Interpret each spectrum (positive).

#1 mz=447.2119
70.065 [52] "C4H8N+"
86.096 [7] "C5H12N+"
87.092 [6] "C4H11N2+"
88.076 [100] "C4H10NO+"
105.102 [52] "C4H13N2O+"
107.049 [14] "C7H7O+"
137.060 [6] "C8H9O2+"
221.081 [6] "C12H13O4+"
255.101 [19] "C16H15O3+"
297.112 [21] "C18H17O4+"
400.176 [6] "C22H26NO6+"
429.202 [28] "C23H29N2O6+"
447.213 [5] "precursor"
Identity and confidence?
Best ion formula, uncertain: C23H31N2O7+. (p = 0.65). tR 2.9 min.

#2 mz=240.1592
55.055 [7] "C4H7+"
70.065 [42] "C4H8N+"
97.101 [16] "C7H13+"
116.071 [100] "C5H10NO2+"
125.096 [9] "C8H13O+"
194.154 [5] "C12H20NO+"
240.159 [65] "precursor"
What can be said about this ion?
Level 3: related to the [M+H-H2O]+ ion of 3-hydroxylauroyl proline, CCCCCCCCCC(O)CC(=O)N1CCCC1C(=O)O, with -C4H8 (-56.0626 Da). That gives C13H22NO3+. The link is tentative. tR 2.9 min.

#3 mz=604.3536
69.034 [14] "C4H5O+"
73.029 [6] "C3H5O2+"
83.049 [7] "C5H7O+"
87.044 [35] "C4H7O2+"
89.060 [100] "C4H9O2+"
99.044 [30] "C5H7O2+"
111.044 [18] "C6H7O2+"
125.060 [7] "C7H9O2+"
131.070 [6] "C6H11O3+"
133.086 [53] "C6H13O3+"
155.070 [20] "C8H11O3+"
173.080 [5] "C8H13O4+"
177.112 [11] "C8H17O4+"
199.096 [4] "C10H15O4+"
Which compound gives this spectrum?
Ion C26H54NO14+, likely [M+NH4]+ of C26H50O14; structure open. (p = 0.96). tR 2.9 min.

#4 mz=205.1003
57.034 [13] "C3H5O+"
72.045 [16] "C3H6NO+"
78.037 [9] "C2H8NS+"
86.060 [13] "C4H8NO+"
102.037 [12] "C4H8NS+"
114.037 [8] "C5H8NS+"
117.037 [12] "C5H9OS+"
120.048 [7] "C4H10NOS+"
128.071 [100] "C6H10NO2+"
131.064 [9] "C5H11N2S+"
132.048 [16] "C5H10NOS+"
134.063 [7] "C5H12NOS+"
149.074 [31] "C5H13N2OS+"
205.101 [14] "precursor"
What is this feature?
Ion C8H17N2O2S+, likely [M+H]+ of C8H16N2O2S; structure open. (p = 0.95). tR 3.0 min.
Structure candidates for C8H16N2O2S [M+H]+, most likely first: CCC(=O)NCCC(=O)NCCS (in silico): 10%; none of these: 90%

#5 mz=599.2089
205.047 [100] "C9H10NaO4+"
206.051 [5]
249.112 [16] "C14H17O4+"
599.211 [13] "precursor"
What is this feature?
Ion C29H36NaO12+, likely [M+Na]+ of C29H36O12; structure open. (p = 0.99). tR 3.0 min.

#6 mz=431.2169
72.081 [100] "C4H10N+"
89.107 [43] "C4H13N2+"
107.049 [11] "C7H7O+"
255.101 [10] "C16H15O3+"
297.111 [7] "C18H17O4+"
315.122 [4] "C18H19O5+"
414.190 [5] "C23H28NO6+"
431.217 [12] "precursor"
Which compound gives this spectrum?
Ion C23H31N2O6+, likely [M+H]+ of C23H30N2O6; structure open. (p = 0.87). tR 3.0 min.

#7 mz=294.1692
81.034 [4] "C5H5O+"
84.081 [44] "C5H10N+"
102.091 [100] "C5H12NO+"
131.049 [5] "C9H7O+"
149.060 [15] "C9H9O2+"
151.039 [5] "C8H7O3+"
193.086 [9] "C11H13O3+"
209.118 [5] "C12H17O3+"
294.169 [48] "precursor"
What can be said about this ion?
The ion is C16H24NO4+. (p = 1.00). tR 3.0 min.

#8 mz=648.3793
69.034 [13] "C4H5O+"
73.029 [4] "C3H5O2+"
83.049 [8] "C5H7O+"
87.044 [34] "C4H7O2+"
89.060 [100] "C4H9O2+"
99.044 [30] "C5H7O2+"
111.044 [15] "C6H7O2+"
125.060 [8] "C7H9O2+"
131.071 [5] "C6H11O3+"
133.086 [46] "C6H13O3+"
137.060 [4] "C8H9O2+"
155.070 [17] "C8H11O3+"
173.080 [5] "C8H13O4+"
177.112 [8] "C8H17O4+"
Annotation?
Ion C28H58NO15+, likely [M+NH4]+ of C28H54O15; structure open. (p = 0.96). tR 3.0 min.
Structure candidates for C28H54O15 [M+NH4]+, most likely first: OCCOCCOCCOCCOCCOCCOC1COC2C(OCCOCCOCCOCCOCCO)COC12 (in silico): 14%; none of these: 86%

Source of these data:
Source: Homo sapiens
MS platform: Q Exactive
Run details: extract: ethanol-water (9:1); material: stool; method: C18 reverse phase, positive mode, Q Exactive; time: visit 2; treatment: baseline (normal sleep)
Data set: ONR Primary - Stool
